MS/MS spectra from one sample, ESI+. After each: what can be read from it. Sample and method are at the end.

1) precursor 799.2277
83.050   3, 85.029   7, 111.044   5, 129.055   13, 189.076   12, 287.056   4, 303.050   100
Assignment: Composition C35H43O21+; not identified further. Likely class: Flavonoids. Elutes at 4.8 min.
Peaks: 303.050 C15H11O7+; 189.076 C8H13O5+; 129.055 C6H9O3+; 111.044 C6H7O2+; 85.029 C4H5O2+

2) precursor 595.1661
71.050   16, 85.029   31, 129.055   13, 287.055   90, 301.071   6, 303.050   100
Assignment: Quercetin-3,7-O-alpha-L-dirhamnopyranoside, C27H30O15, [M+H]+, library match (level 2). SMILES CC1OC(Oc2cc(O)c3c(=O)c(OC4OC(C)C(O)C(O)C4O)c(-c4ccc(O)c(O)c4)oc3c2)C(O)C(O)C1O Isomers are not excluded. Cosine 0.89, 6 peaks. Elutes at 4.8 min.
Peaks: 303.050 C15H11O7+; 287.055 C15H11O6+; 129.055 C6H9O3+; 85.029 C4H5O2+; 71.050 C4H7O+

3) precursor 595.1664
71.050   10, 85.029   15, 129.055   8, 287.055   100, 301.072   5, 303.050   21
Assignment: Composition C27H31O15+; not identified further. Likely class: Flavonoids. Elutes at 4.8 min.
Peaks: 303.050 C15H11O7+; 301.072 C16H13O6+; 287.055 C15H11O6+; 129.055 C6H9O3+; 85.029 C4H5O2+; 71.050 C4H7O+

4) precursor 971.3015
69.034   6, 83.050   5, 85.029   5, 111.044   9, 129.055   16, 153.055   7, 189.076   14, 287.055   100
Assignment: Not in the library, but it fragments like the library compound (CC(=O)OC1C(C)OC(OC2C(Oc3c(-c4ccc(O)cc4)oc4cc(OC5OC(CO)C(O)C(O)C5O)cc(O)c4c3=O)OC(COC3OC(C)C(O)C(O)C3O)C(O)C2O)C(O)C1O) offset by +26.0157 = +C2H2. Ion C43H55O25+, neutral C43H54O25. Treat the relationship as a lead only. Elutes at 4.9 min.
Peaks: 287.055 C15H11O6+; 189.076 C8H13O5+; 153.055 C8H9O3+; 129.055 C6H9O3+; 111.044 C6H7O2+; 85.029 C4H5O2+; 83.050 C5H7O+; 69.034 C4H5O+

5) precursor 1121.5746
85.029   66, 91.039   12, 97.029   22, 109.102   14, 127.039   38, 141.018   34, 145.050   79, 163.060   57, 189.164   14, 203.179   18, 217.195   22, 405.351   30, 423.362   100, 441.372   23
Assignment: Ion C54H89O24+, likely [M+H]+ of C54H88O24; structure open. Elutes at 4.9 min.
Peaks: 441.372 C30H49O2+; 423.362 C30H47O+; 405.351 C30H45+; 217.195 C16H25+; 203.179 C15H23+; 189.164 C14H21+; 163.060 C6H11O5+; 145.050 C6H9O4+; 141.018 C6H5O4+; 127.039 C6H7O3+; 109.102 C8H13+; 97.029 C5H5O2+; 91.039 C3H7O3+; 85.029 C4H5O2+

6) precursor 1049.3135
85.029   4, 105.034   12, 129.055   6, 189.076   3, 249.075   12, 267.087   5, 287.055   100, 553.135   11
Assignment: Ion C48H57O26+, likely [M+H]+ of C48H56O26; structure open. Elutes at 5.0 min.
Peaks: 287.055 C15H11O6+; 267.087 C13H15O6+; 249.075 C13H13O5+; 129.055 C6H9O3+; 105.034 C7H5O+; 85.029 C4H5O2+

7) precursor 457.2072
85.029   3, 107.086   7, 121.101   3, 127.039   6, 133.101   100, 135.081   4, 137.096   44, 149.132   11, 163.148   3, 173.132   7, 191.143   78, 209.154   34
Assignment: Composition C22H33O10+; not identified further. Elutes at 5.0 min.
Peaks: 209.154 C13H21O2+; 191.143 C13H19O+; 173.132 C13H17+; 137.096 C9H13O+; 135.081 C9H11O+; 133.101 C10H13+; 127.039 C6H7O3+; 107.086 C8H11+

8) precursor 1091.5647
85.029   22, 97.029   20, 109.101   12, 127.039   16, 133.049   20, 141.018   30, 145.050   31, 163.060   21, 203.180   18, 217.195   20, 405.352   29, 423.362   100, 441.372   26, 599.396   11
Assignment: Level 3: related to the [M+H]+ ion of a known compound, CC1(C)CCC2(COC3OC(CO)C(O)C(O)C3O)C(O)CC3(C)C(=CCC4C5(C)CCC(OC6OC(COC7OC(COC8OCC(O)C(O)C8O)C(O)C(O)C7O)C(O)C(O)C6O)C(C)(C)C5CCC43C)C2C1, with +O -H2 (+13.9793 Da). Ion C53H87O23+, neutral C53H86O23. The scaffold is a hypothesis. Elutes at 5.0 min.
Peaks: 441.372 C30H49O2+; 423.362 C30H47O+; 405.352 C30H45+; 217.195 C16H25+; 203.180 C15H23+; 163.060 C6H11O5+; 145.050 C6H9O4+; 141.018 C6H5O4+; 133.049 C5H9O4+; 127.039 C6H7O3+; 109.101 C8H13+; 97.029 C5H5O2+; 85.029 C4H5O2+

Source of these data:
Organism or sample type: Galega officinalis
Mass spectrometer: Orbitrap Fusion
Run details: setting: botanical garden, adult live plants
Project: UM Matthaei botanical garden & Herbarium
Keywords: Plant peptides
